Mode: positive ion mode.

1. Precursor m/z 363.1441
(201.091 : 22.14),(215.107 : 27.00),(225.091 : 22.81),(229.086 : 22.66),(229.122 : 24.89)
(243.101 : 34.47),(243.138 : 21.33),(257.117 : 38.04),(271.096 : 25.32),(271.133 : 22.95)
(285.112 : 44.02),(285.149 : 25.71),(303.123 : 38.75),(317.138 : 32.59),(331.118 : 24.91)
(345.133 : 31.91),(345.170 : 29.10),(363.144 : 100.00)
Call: Ion formula C19H23O7+; adduct and structure open. tR 5.9 min.
Annotated peaks: 201.091 = C13H13O2+ | 215.107 = C14H15O2+ | 225.091 = C15H13O2+ | 229.086 = C14H13O3+ | 229.122 = C15H17O2+ | 243.101 = C15H15O3+ | 243.138 = C16H19O2+ | 257.117 = C16H17O3+ | 271.096 = C16H15O4+ | 271.133 = C17H19O3+ | 285.112 = C17H17O4+ | 285.149 = C18H21O3+ | 303.123 = C17H19O5+ | 317.138 = C18H21O5+ | 331.118 = C18H19O6+ | 345.133 = C19H21O6+ | 363.144 = C19H23O7+ precursor

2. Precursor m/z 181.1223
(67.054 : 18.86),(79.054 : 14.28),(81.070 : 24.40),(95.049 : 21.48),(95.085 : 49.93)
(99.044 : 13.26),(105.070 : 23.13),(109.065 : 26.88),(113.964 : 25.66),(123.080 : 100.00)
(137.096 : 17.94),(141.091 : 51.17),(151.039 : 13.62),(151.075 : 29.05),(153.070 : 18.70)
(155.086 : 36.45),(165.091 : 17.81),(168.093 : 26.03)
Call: Ion formula C11H17O2+; adduct and structure open. tR 6.0 min.
Annotated peaks: 67.054 = C5H7+ | 79.054 = C6H7+ | 81.070 = C6H9+ | 95.049 = C6H7O+ | 95.085 = C7H11+ | 99.044 = C5H7O2+ | 105.070 = C8H9+ | 109.065 = C7H9O+ | 123.080 = C8H11O+ | 137.096 = C9H13O+ | 141.091 = C8H13O2+ | 151.075 = C9H11O2+ | 165.091 = C10H13O2+

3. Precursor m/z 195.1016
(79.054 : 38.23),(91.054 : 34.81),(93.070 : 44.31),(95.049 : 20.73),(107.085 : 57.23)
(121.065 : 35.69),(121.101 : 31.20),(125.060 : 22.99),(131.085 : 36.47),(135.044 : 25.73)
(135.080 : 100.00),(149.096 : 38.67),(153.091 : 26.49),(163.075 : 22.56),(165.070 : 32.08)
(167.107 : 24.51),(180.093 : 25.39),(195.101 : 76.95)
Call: Ion formula C11H15O3+; adduct and structure open. tR 5.9 min.
Annotated peaks: 79.054 = C6H7+ | 91.054 = C7H7+ | 93.070 = C7H9+ | 95.049 = C6H7O+ | 107.085 = C8H11+ | 121.065 = C8H9O+ | 121.101 = C9H13+ | 125.060 = C7H9O2+ | 131.085 = C10H11+ | 135.044 = C8H7O2+ | 135.080 = C9H11O+ | 149.096 = C10H13O+ | 153.091 = C9H13O2+ | 163.075 = C10H11O2+ | 167.107 = C10H15O2+ | 195.101 = C11H15O3+ precursor

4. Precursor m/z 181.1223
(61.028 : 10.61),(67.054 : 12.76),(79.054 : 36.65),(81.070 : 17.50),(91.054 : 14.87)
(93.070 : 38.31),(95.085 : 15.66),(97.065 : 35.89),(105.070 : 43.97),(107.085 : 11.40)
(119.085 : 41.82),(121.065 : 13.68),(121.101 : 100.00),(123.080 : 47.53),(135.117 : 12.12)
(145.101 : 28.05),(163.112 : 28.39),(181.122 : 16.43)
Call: Ion formula C11H17O2+; adduct and structure open. tR 5.9 min.
Annotated peaks: 61.028 = C2H5O2+ | 67.054 = C5H7+ | 79.054 = C6H7+ | 81.070 = C6H9+ | 91.054 = C7H7+ | 93.070 = C7H9+ | 95.085 = C7H11+ | 97.065 = C6H9O+ | 105.070 = C8H9+ | 107.085 = C8H11+ | 119.085 = C9H11+ | 121.065 = C8H9O+ | 121.101 = C9H13+ | 123.080 = C8H11O+ | 135.117 = C10H15+ | 145.101 = C11H13+ | 163.112 = C11H15O+ | 181.122 = C11H17O2+ precursor

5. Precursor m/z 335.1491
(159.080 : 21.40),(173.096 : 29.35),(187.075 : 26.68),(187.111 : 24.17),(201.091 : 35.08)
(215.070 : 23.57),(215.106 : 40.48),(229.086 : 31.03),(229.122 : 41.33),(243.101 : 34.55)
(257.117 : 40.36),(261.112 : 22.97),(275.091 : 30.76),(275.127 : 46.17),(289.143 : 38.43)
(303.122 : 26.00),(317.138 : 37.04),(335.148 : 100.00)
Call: Ion formula C18H23O6+; adduct and structure open. tR 6.1 min.
Annotated peaks: 159.080 = C11H11O+ | 173.096 = C12H13O+ | 187.075 = C12H11O2+ | 187.111 = C13H15O+ | 201.091 = C13H13O2+ | 215.070 = C13H11O3+ | 215.106 = C14H15O2+ | 229.086 = C14H13O3+ | 229.122 = C15H17O2+ | 243.101 = C15H15O3+ | 257.117 = C16H17O3+ | 261.112 = C15H17O4+ | 275.091 = C15H15O5+ | 275.127 = C16H19O4+ | 289.143 = C17H21O4+ | 303.122 = C17H19O5+ | 317.138 = C18H21O5+ | 335.148 = C18H23O6+ precursor

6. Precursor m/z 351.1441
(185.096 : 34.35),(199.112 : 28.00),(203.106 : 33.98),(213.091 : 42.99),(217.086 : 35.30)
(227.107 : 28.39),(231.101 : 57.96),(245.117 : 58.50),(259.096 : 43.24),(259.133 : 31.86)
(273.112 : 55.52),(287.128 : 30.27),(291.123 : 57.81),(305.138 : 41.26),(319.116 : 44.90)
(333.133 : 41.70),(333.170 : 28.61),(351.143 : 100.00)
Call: Ion formula C18H23O7+; adduct and structure open. tR 6.1 min.
Annotated peaks: 185.096 = C13H13O+ | 199.112 = C14H15O+ | 203.106 = C13H15O2+ | 213.091 = C14H13O2+ | 217.086 = C13H13O3+ | 227.107 = C15H15O2+ | 231.101 = C14H15O3+ | 245.117 = C15H17O3+ | 259.096 = C15H15O4+ | 259.133 = C16H19O3+ | 273.112 = C16H17O4+ | 287.128 = C17H19O4+ | 291.123 = C16H19O5+ | 305.138 = C17H21O5+ | 333.133 = C18H21O6+ | 351.143 = C18H23O7+ precursor

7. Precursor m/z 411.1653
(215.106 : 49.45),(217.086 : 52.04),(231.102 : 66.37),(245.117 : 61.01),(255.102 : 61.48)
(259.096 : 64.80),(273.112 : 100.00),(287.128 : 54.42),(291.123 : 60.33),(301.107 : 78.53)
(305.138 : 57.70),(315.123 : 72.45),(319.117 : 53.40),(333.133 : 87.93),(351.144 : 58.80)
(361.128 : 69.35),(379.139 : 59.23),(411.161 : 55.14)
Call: Ion formula C20H27O9+; adduct and structure open. tR 6.1 min.
Annotated peaks: 215.106 = C14H15O2+ | 217.086 = C13H13O3+ | 231.102 = C14H15O3+ | 245.117 = C15H17O3+ | 259.096 = C15H15O4+ | 273.112 = C16H17O4+ | 287.128 = C17H19O4+ | 291.123 = C16H19O5+ | 301.107 = C17H17O5+ | 305.138 = C17H21O5+ | 315.123 = C18H19O5+ | 319.117 = C17H19O6+ | 333.133 = C18H21O6+ | 351.144 = C18H23O7+ | 361.128 = C19H21O7+ | 379.139 = C19H23O8+ | 411.161 = C20H27O9+ precursor

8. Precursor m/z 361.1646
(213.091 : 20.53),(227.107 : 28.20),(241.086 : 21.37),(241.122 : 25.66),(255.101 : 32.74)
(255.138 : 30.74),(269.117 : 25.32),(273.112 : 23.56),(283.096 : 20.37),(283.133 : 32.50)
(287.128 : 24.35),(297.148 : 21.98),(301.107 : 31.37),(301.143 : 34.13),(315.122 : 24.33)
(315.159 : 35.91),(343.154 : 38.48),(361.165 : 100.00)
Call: Ion formula C20H25O6+; adduct and structure open. Possibly formed in the source. tR 6.1 min.
Annotated peaks: 213.091 = C14H13O2+ | 227.107 = C15H15O2+ | 241.086 = C15H13O3+ | 241.122 = C16H17O2+ | 255.101 = C16H15O3+ | 255.138 = C17H19O2+ | 269.117 = C17H17O3+ | 273.112 = C16H17O4+ | 283.096 = C17H15O4+ | 283.133 = C18H19O3+ | 287.128 = C17H19O4+ | 297.148 = C19H21O3+ | 301.107 = C17H17O5+ | 301.143 = C18H21O4+ | 315.122 = C18H19O5+ | 315.159 = C19H23O4+ | 343.154 = C20H23O5+ | 361.165 = C20H25O6+ precursor

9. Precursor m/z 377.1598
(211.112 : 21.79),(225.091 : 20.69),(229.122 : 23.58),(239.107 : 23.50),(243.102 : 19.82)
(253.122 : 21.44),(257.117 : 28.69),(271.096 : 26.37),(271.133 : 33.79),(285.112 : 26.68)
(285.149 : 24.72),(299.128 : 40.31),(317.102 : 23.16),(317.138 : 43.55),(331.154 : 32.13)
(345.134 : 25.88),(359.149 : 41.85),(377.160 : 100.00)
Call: Ion formula C20H25O7+; adduct and structure open. tR 6.0 min.
Annotated peaks: 211.112 = C15H15O+ | 225.091 = C15H13O2+ | 229.122 = C15H17O2+ | 239.107 = C16H15O2+ | 243.102 = C15H15O3+ | 253.122 = C17H17O2+ | 257.117 = C16H17O3+ | 271.096 = C16H15O4+ | 271.133 = C17H19O3+ | 285.112 = C17H17O4+ | 285.149 = C18H21O3+ | 299.128 = C18H19O4+ | 317.102 = C17H17O6+ | 317.138 = C18H21O5+ | 331.154 = C19H23O5+ | 359.149 = C20H23O6+ | 377.160 = C20H25O7+ precursor

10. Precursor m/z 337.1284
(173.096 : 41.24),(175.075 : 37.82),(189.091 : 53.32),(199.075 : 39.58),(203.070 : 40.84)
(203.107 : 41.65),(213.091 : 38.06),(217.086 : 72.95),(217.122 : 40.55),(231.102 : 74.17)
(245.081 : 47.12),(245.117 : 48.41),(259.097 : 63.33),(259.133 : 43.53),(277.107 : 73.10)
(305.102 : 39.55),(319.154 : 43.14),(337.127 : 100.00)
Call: Ion formula C17H21O7+; adduct and structure open. tR 6.0 min.
Annotated peaks: 173.096 = C12H13O+ | 175.075 = C11H11O2+ | 189.091 = C12H13O2+ | 199.075 = C13H11O2+ | 203.070 = C12H11O3+ | 203.107 = C13H15O2+ | 213.091 = C14H13O2+ | 217.086 = C13H13O3+ | 217.122 = C14H17O2+ | 231.102 = C14H15O3+ | 245.081 = C14H13O4+ | 245.117 = C15H17O3+ | 259.097 = C15H15O4+ | 259.133 = C16H19O3+ | 277.107 = C15H17O5+ | 305.102 = C16H17O6+ | 337.127 = C17H21O7+ precursor

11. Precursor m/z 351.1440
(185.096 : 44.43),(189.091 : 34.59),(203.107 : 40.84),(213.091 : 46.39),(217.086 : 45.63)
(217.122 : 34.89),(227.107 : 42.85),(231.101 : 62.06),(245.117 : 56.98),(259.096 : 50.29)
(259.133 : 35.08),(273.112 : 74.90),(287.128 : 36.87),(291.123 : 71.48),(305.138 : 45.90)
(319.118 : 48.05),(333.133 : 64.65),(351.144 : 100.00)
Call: Ion formula C18H23O7+; adduct and structure open. tR 6.0 min.
Annotated peaks: 185.096 = C13H13O+ | 189.091 = C12H13O2+ | 203.107 = C13H15O2+ | 213.091 = C14H13O2+ | 217.086 = C13H13O3+ | 217.122 = C14H17O2+ | 227.107 = C15H15O2+ | 231.101 = C14H15O3+ | 245.117 = C15H17O3+ | 259.096 = C15H15O4+ | 259.133 = C16H19O3+ | 273.112 = C16H17O4+ | 287.128 = C17H19O4+ | 291.123 = C16H19O5+ | 305.138 = C17H21O5+ | 319.118 = C17H19O6+ | 333.133 = C18H21O6+ | 351.144 = C18H23O7+ precursor

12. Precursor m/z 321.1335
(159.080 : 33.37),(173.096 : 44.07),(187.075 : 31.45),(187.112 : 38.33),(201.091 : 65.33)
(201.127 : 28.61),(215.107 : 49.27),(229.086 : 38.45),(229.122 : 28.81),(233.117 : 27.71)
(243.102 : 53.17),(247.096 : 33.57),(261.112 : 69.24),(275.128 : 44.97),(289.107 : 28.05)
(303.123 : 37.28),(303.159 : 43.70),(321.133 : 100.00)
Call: Ion formula C17H21O6+; adduct and structure open. tR 6.1 min.
Annotated peaks: 159.080 = C11H11O+ | 173.096 = C12H13O+ | 187.075 = C12H11O2+ | 187.112 = C13H15O+ | 201.091 = C13H13O2+ | 201.127 = C14H17O+ | 215.107 = C14H15O2+ | 229.086 = C14H13O3+ | 229.122 = C15H17O2+ | 233.117 = C14H17O3+ | 243.102 = C15H15O3+ | 247.096 = C14H15O4+ | 261.112 = C15H17O4+ | 275.128 = C16H19O4+ | 289.107 = C16H17O5+ | 303.123 = C17H19O5+ | 321.133 = C17H21O6+ precursor

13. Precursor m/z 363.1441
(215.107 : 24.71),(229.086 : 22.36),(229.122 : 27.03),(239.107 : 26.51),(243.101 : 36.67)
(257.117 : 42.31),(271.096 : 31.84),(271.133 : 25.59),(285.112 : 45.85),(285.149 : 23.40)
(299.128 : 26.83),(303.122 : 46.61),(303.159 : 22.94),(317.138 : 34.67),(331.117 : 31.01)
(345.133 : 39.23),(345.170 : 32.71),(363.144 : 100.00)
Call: Ion formula C19H23O7+; adduct and structure open. tR 6.1 min.
Annotated peaks: 215.107 = C14H15O2+ | 229.086 = C14H13O3+ | 229.122 = C15H17O2+ | 239.107 = C16H15O2+ | 243.101 = C15H15O3+ | 257.117 = C16H17O3+ | 271.096 = C16H15O4+ | 271.133 = C17H19O3+ | 285.112 = C17H17O4+ | 285.149 = C18H21O3+ | 299.128 = C18H19O4+ | 303.122 = C17H19O5+ | 317.138 = C18H21O5+ | 331.117 = C18H19O6+ | 345.133 = C19H21O6+ | 363.144 = C19H23O7+ precursor

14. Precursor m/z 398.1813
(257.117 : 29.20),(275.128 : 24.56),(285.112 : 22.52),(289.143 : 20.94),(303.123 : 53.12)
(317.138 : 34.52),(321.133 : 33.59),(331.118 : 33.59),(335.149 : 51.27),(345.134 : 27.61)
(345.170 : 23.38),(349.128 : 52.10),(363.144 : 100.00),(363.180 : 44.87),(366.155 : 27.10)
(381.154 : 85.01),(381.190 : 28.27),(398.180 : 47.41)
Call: Ion formula C19H28NO8+; adduct and structure open. tR 6.0 min.
Annotated peaks: 257.117 = C16H17O3+ | 275.128 = C16H19O4+ | 285.112 = C17H17O4+ | 289.143 = C17H21O4+ | 303.123 = C17H19O5+ | 317.138 = C18H21O5+ | 321.133 = C17H21O6+ | 331.118 = C18H19O6+ | 335.149 = C18H23O6+ | 345.134 = C19H21O6+ | 349.128 = C18H21O7+ | 363.144 = C19H23O7+ | 366.155 = C18H24NO7+ | 381.154 = C19H25O8+ | 398.180 = C19H28NO8+ precursor

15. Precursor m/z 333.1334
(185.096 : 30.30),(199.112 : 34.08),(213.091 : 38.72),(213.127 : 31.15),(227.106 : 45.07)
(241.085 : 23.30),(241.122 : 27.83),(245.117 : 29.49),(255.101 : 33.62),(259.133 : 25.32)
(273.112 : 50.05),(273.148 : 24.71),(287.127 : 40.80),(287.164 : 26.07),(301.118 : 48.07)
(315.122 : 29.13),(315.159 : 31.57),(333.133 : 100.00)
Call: Ion formula C18H21O6+; adduct and structure open. tR 6.0 min.
Annotated peaks: 185.096 = C13H13O+ | 199.112 = C14H15O+ | 213.091 = C14H13O2+ | 213.127 = C15H17O+ | 227.106 = C15H15O2+ | 241.085 = C15H13O3+ | 241.122 = C16H17O2+ | 245.117 = C15H17O3+ | 255.101 = C16H15O3+ | 259.133 = C16H19O3+ | 273.112 = C16H17O4+ | 287.127 = C17H19O4+ | 315.122 = C18H19O5+ | 333.133 = C18H21O6+ precursor

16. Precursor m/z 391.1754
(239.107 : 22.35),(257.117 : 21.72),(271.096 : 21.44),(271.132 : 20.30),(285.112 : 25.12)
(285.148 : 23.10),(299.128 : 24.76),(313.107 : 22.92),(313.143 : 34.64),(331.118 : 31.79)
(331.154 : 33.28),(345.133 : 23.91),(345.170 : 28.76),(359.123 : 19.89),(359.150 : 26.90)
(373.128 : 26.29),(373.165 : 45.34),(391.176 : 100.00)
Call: Ion formula C21H27O7+; adduct and structure open. tR 6.1 min.
Annotated peaks: 239.107 = C16H15O2+ | 257.117 = C16H17O3+ | 271.096 = C16H15O4+ | 271.132 = C17H19O3+ | 285.112 = C17H17O4+ | 285.148 = C18H21O3+ | 299.128 = C18H19O4+ | 313.107 = C18H17O5+ | 313.143 = C19H21O4+ | 331.118 = C18H19O6+ | 331.154 = C19H23O5+ | 345.133 = C19H21O6+ | 345.170 = C20H25O5+ | 373.165 = C21H25O6+ | 391.176 = C21H27O7+ precursor

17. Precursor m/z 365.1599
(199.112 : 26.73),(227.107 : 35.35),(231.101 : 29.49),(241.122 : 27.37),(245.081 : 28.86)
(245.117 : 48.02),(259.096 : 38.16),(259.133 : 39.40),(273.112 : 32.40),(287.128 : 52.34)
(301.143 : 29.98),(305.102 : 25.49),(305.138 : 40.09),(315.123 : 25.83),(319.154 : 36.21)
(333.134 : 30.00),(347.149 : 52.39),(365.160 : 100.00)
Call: Ion formula C19H25O7+; adduct and structure open. tR 5.9 min.
Annotated peaks: 199.112 = C14H15O+ | 227.107 = C15H15O2+ | 231.101 = C14H15O3+ | 241.122 = C16H17O2+ | 245.081 = C14H13O4+ | 245.117 = C15H17O3+ | 259.096 = C15H15O4+ | 259.133 = C16H19O3+ | 273.112 = C16H17O4+ | 287.128 = C17H19O4+ | 301.143 = C18H21O4+ | 305.102 = C16H17O6+ | 305.138 = C17H21O5+ | 315.123 = C18H19O5+ | 319.154 = C18H23O5+ | 333.134 = C18H21O6+ | 347.149 = C19H23O6+ | 365.160 = C19H25O7+ precursor

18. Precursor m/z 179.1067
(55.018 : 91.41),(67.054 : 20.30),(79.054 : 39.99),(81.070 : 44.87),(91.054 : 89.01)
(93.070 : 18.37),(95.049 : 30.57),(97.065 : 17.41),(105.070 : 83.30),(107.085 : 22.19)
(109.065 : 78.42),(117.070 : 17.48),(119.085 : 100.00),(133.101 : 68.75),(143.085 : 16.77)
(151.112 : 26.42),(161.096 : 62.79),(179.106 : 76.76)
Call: Ion formula C11H15O2+; adduct and structure open. tR 6.0 min.
Annotated peaks: 55.018 = C3H3O+ | 67.054 = C5H7+ | 79.054 = C6H7+ | 81.070 = C6H9+ | 91.054 = C7H7+ | 93.070 = C7H9+ | 95.049 = C6H7O+ | 97.065 = C6H9O+ | 105.070 = C8H9+ | 107.085 = C8H11+ | 109.065 = C7H9O+ | 117.070 = C9H9+ | 119.085 = C9H11+ | 133.101 = C10H13+ | 143.085 = C11H11+ | 151.112 = C10H15O+ | 161.096 = C11H13O+ | 179.106 = C11H15O2+ precursor

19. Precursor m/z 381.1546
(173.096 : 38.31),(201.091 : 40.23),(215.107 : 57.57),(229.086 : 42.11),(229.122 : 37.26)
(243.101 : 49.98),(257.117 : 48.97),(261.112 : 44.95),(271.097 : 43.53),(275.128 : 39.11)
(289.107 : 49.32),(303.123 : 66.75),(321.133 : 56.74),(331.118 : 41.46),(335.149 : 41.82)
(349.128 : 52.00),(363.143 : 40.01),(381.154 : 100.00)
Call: Ion formula C19H25O8+; adduct and structure open. tR 6.0 min.
Annotated peaks: 173.096 = C12H13O+ | 201.091 = C13H13O2+ | 215.107 = C14H15O2+ | 229.086 = C14H13O3+ | 229.122 = C15H17O2+ | 243.101 = C15H15O3+ | 257.117 = C16H17O3+ | 261.112 = C15H17O4+ | 271.097 = C16H15O4+ | 275.128 = C16H19O4+ | 289.107 = C16H17O5+ | 303.123 = C17H19O5+ | 321.133 = C17H21O6+ | 331.118 = C18H19O6+ | 335.149 = C18H23O6+ | 349.128 = C18H21O7+ | 363.143 = C19H23O7+ | 381.154 = C19H25O8+ precursor

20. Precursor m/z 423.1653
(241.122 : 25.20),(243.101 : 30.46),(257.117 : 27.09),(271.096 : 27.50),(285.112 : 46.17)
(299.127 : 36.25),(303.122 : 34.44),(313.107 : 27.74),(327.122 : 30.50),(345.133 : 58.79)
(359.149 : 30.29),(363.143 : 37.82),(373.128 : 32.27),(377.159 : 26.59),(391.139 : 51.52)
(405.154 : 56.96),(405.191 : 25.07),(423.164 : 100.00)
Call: C21H27O9+; most likely C21H26O9 as [M+H]+. No structure assigned. tR 5.9 min.
Annotated peaks: 241.122 = C16H17O2+ | 243.101 = C15H15O3+ | 257.117 = C16H17O3+ | 271.096 = C16H15O4+ | 285.112 = C17H17O4+ | 299.127 = C18H19O4+ | 303.122 = C17H19O5+ | 313.107 = C18H17O5+ | 327.122 = C19H19O5+ | 345.133 = C19H21O6+ | 359.149 = C20H23O6+ | 363.143 = C19H23O7+ | 373.128 = C20H21O7+ | 377.159 = C20H25O7+ | 391.139 = C20H23O8+ | 405.154 = C21H25O8+ | 423.164 = C21H27O9+ precursor

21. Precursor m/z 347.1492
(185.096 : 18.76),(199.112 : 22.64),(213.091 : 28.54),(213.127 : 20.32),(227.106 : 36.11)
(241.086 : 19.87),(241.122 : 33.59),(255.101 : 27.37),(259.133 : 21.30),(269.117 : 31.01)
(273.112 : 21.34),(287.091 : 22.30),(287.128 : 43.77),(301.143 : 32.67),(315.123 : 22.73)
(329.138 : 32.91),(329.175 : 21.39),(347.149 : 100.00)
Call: Ion formula C19H23O6+; adduct and structure open. tR 6.2 min.
Annotated peaks: 185.096 = C13H13O+ | 199.112 = C14H15O+ | 213.091 = C14H13O2+ | 213.127 = C15H17O+ | 227.106 = C15H15O2+ | 241.086 = C15H13O3+ | 241.122 = C16H17O2+ | 255.101 = C16H15O3+ | 259.133 = C16H19O3+ | 269.117 = C17H17O3+ | 273.112 = C16H17O4+ | 287.091 = C16H15O5+ | 287.128 = C17H19O4+ | 301.143 = C18H21O4+ | 315.123 = C18H19O5+ | 329.138 = C19H21O5+ | 347.149 = C19H23O6+ precursor

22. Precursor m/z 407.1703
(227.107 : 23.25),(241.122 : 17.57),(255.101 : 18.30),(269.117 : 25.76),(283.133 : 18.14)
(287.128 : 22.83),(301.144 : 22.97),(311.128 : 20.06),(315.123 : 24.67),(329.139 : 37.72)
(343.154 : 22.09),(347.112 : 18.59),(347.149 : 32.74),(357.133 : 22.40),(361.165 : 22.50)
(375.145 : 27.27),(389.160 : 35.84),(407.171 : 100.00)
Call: C21H27O8+; most likely C21H26O8 as [M+H]+. No structure assigned. tR 6.1 min.
Annotated peaks: 227.107 = C15H15O2+ | 241.122 = C16H17O2+ | 255.101 = C16H15O3+ | 269.117 = C17H17O3+ | 283.133 = C18H19O3+ | 287.128 = C17H19O4+ | 301.144 = C18H21O4+ | 311.128 = C19H19O4+ | 315.123 = C18H19O5+ | 329.139 = C19H21O5+ | 343.154 = C20H23O5+ | 347.112 = C18H19O7+ | 347.149 = C19H23O6+ | 357.133 = C20H21O6+ | 361.165 = C20H25O6+ | 389.160 = C21H25O7+ | 407.171 = C21H27O8+ precursor

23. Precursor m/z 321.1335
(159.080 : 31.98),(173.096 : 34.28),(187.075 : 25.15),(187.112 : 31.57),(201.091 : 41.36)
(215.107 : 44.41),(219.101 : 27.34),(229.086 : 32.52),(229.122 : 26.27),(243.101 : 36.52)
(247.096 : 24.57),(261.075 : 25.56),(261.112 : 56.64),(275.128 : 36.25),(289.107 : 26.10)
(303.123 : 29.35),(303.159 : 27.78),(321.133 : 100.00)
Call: Ion formula C17H21O6+; adduct and structure open. tR 6.1 min.
Annotated peaks: 159.080 = C11H11O+ | 173.096 = C12H13O+ | 187.075 = C12H11O2+ | 187.112 = C13H15O+ | 201.091 = C13H13O2+ | 215.107 = C14H15O2+ | 219.101 = C13H15O3+ | 229.086 = C14H13O3+ | 229.122 = C15H17O2+ | 243.101 = C15H15O3+ | 247.096 = C14H15O4+ | 261.075 = C14H13O5+ | 261.112 = C15H17O4+ | 275.128 = C16H19O4+ | 289.107 = C16H17O5+ | 303.123 = C17H19O5+ | 321.133 = C17H21O6+ precursor

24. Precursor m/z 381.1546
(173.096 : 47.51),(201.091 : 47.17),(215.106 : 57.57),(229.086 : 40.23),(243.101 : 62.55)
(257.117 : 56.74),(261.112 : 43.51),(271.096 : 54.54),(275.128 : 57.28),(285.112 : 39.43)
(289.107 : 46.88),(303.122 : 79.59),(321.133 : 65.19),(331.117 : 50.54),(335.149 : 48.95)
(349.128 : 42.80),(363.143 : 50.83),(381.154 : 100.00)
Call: C19H25O8+; most likely C19H24O8 as [M+H]+. No structure assigned. tR 6.1 min.
Annotated peaks: 173.096 = C12H13O+ | 201.091 = C13H13O2+ | 215.106 = C14H15O2+ | 229.086 = C14H13O3+ | 243.101 = C15H15O3+ | 257.117 = C16H17O3+ | 261.112 = C15H17O4+ | 271.096 = C16H15O4+ | 275.128 = C16H19O4+ | 285.112 = C17H17O4+ | 289.107 = C16H17O5+ | 303.122 = C17H19O5+ | 321.133 = C17H21O6+ | 331.117 = C18H19O6+ | 335.149 = C18H23O6+ | 349.128 = C18H21O7+ | 363.143 = C19H23O7+ | 381.154 = C19H25O8+ precursor

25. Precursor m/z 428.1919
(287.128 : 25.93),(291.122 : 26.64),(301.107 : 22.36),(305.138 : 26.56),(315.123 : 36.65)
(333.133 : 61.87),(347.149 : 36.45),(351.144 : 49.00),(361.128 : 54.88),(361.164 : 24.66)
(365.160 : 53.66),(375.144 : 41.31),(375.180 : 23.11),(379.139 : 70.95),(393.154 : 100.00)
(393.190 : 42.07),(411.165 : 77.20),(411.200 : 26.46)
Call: Ion formula C20H30NO9+; adduct and structure open. tR 6.2 min.
Annotated peaks: 287.128 = C17H19O4+ | 291.122 = C16H19O5+ | 301.107 = C17H17O5+ | 305.138 = C17H21O5+ | 315.123 = C18H19O5+ | 333.133 = C18H21O6+ | 347.149 = C19H23O6+ | 351.144 = C18H23O7+ | 361.128 = C19H21O7+ | 365.160 = C19H25O7+ | 375.144 = C20H23O7+ | 379.139 = C19H23O8+ | 393.154 = C20H25O8+ | 411.165 = C20H27O9+

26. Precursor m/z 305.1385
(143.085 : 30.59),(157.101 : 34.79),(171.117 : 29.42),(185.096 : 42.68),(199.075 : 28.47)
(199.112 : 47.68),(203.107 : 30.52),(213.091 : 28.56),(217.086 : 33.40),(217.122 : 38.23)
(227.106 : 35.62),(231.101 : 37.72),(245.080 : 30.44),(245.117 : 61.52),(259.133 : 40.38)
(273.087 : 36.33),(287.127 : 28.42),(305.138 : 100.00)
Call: Ion formula C17H21O5+; adduct and structure open. tR 6.1 min.
Annotated peaks: 143.085 = C11H11+ | 157.101 = C12H13+ | 171.117 = C13H15+ | 185.096 = C13H13O+ | 199.075 = C13H11O2+ | 199.112 = C14H15O+ | 203.107 = C13H15O2+ | 213.091 = C14H13O2+ | 217.086 = C13H13O3+ | 217.122 = C14H17O2+ | 227.106 = C15H15O2+ | 231.101 = C14H15O3+ | 245.080 = C14H13O4+ | 245.117 = C15H17O3+ | 259.133 = C16H19O3+ | 287.127 = C17H19O4+ | 305.138 = C17H21O5+ precursor

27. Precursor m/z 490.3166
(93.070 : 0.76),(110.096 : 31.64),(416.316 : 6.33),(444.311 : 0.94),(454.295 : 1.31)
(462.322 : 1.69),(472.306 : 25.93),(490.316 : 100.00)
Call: Ion formula C28H44NO6+; adduct and structure open. tR 6.0 min.
Ranked candidates for C28H43NO6 [M+H]+: 0.14 Borrelidin, CC1CC(C)CC(C)C(O)C(C#N)=CC=CCC(C2CCCC2C(=O)O)OC(=O)CC(O)C(C)C1 | 0.86 something else
Annotated peaks: 110.096 = C7H12N+ | 416.316 = C26H42NO3+ | 454.295 = C28H40NO4+ | 462.322 = C27H44NO5+ | 472.306 = C28H42NO5+ | 490.316 = C28H44NO6+ precursor

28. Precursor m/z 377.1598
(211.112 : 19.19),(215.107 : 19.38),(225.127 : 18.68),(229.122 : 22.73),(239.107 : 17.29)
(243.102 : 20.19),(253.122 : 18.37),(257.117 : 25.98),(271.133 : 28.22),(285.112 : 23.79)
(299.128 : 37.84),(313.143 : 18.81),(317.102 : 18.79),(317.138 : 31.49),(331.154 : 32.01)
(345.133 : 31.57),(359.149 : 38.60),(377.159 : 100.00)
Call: Tentative composition C20H25O7+. tR 6.1 min.
Annotated peaks: 211.112 = C15H15O+ | 215.107 = C14H15O2+ | 225.127 = C16H17O+ | 229.122 = C15H17O2+ | 239.107 = C16H15O2+ | 243.102 = C15H15O3+ | 253.122 = C17H17O2+ | 257.117 = C16H17O3+ | 271.133 = C17H19O3+ | 285.112 = C17H17O4+ | 299.128 = C18H19O4+ | 313.143 = C19H21O4+ | 317.102 = C17H17O6+ | 317.138 = C18H21O5+ | 331.154 = C19H23O5+ | 345.133 = C19H21O6+ | 359.149 = C20H23O6+ | 377.159 = C20H25O7+ precursor

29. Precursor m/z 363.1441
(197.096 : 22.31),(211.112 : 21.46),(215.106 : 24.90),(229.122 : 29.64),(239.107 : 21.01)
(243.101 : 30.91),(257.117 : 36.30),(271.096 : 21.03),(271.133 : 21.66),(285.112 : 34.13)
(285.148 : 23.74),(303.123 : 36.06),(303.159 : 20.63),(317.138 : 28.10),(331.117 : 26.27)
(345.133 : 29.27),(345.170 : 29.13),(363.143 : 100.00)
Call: Ion formula C19H23O7+; adduct and structure open. tR 6.2 min.
Annotated peaks: 197.096 = C14H13O+ | 211.112 = C15H15O+ | 215.106 = C14H15O2+ | 229.122 = C15H17O2+ | 239.107 = C16H15O2+ | 243.101 = C15H15O3+ | 257.117 = C16H17O3+ | 271.096 = C16H15O4+ | 271.133 = C17H19O3+ | 285.112 = C17H17O4+ | 285.148 = C18H21O3+ | 303.123 = C17H19O5+ | 317.138 = C18H21O5+ | 331.117 = C18H19O6+ | 345.133 = C19H21O6+ | 363.143 = C19H23O7+ precursor

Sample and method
Instrument: Orbitrap Fusion Lumos
Material: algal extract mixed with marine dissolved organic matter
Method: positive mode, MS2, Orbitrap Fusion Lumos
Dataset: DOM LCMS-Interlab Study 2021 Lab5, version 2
